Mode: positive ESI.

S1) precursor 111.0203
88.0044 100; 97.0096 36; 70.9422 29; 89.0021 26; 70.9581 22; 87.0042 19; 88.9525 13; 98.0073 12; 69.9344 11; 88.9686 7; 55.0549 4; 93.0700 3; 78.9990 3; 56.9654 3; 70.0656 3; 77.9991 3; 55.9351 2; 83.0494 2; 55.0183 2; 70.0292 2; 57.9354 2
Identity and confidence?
No annotation. Retention 3.7 min.

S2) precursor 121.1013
93.0700 100 C7H9+; 97.0078 51; 121.1010 45 precursor; 79.0546 36 C6H7+; 91.0543 35 C7H7+; 105.0700 30 C8H9+; 78.9972 13; 53.0391 12 C4H5+; 84.9600 11; 80.9304 7; 99.0033 7; 103.0541 5; 95.0604 5; 61.9282 4; 94.0734 4; 119.0854 4; 116.9662 3; 98.9411 3; 55.0547 2
What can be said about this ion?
The ion is C9H13+. Estimated probability 1.00. Retention 3.8 min.

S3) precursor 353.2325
111.0441 100 C6H7O2+; 101.0599 88 C5H9O2+; 129.0546 50 C6H9O3+; 83.0493 25 C5H7O+; 189.1644 24 C14H21+; 93.0700 22 C7H9+; 147.0652 22 C6H11O4+; 317.2114 20 C20H29O3+; 71.0859 19 C5H11+; 55.0548 19 C4H7+; 91.0543 19 C7H7+; 119.0856 19 C9H11+; 181.0862 18 C10H13O3+; 157.1018 17 C12H13+; 99.0802 11 C6H11O+; 69.0702 9 C5H9+; 121.0651 9 C8H9O+; 185.0958 9 C13H13O+; 173.1327 8 C13H17+; 79.0544 7 C6H7+; 117.0704 7 C9H9+; 353.2330 6 precursor; 133.1008 6 C10H13+; 191.1423 6 C13H19O+; 105.0698 6 C8H9+; 147.0812 5 C10H11O+; 304.3549 5; 73.0004 5
Best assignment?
The ion is C20H33O5+. Estimated probability 1.00. Retention 3.9 min.

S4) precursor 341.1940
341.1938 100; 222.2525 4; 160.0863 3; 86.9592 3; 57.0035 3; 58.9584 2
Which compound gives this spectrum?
No confident match or formula. Retention 3.9 min.

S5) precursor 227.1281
121.1012 100 C9H13+; 167.1070 28 C10H15O2+; 93.0699 25 C7H9+; 81.0704 14 C6H9+; 203.9386 7; 123.1176 7 C9H15+; 153.0913 6 C9H13O2+; 79.0544 5 C6H7+; 95.0859 4 C7H11+; 221.9067 4; 149.0977 4; 139.1120 4 C9H15O+; 227.1281 4 precursor; 205.2366 3; 113.0598 3; 56.9363 3; 104.9697 3
Best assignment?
Likely formula C12H18O4 ([M+H]+, ion C12H19O4+). Estimated probability 0.97. Retention 4.0 min.
Chance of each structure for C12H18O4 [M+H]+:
CC(=O)OC1CC2C(=O)OC(C)C2CC1C: 0.08
CC(=O)OCC12CCC(C)(C(=O)O1)C2(C)C: 0.06
not listed: 0.86

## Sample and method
Species: Mus musculus
MS platform: Q Exactive
Preparation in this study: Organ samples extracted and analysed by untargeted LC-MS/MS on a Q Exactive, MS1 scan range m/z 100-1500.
Sample: sex: female; material: heart
Data set: ABX 3D Mouse Plates 22-28
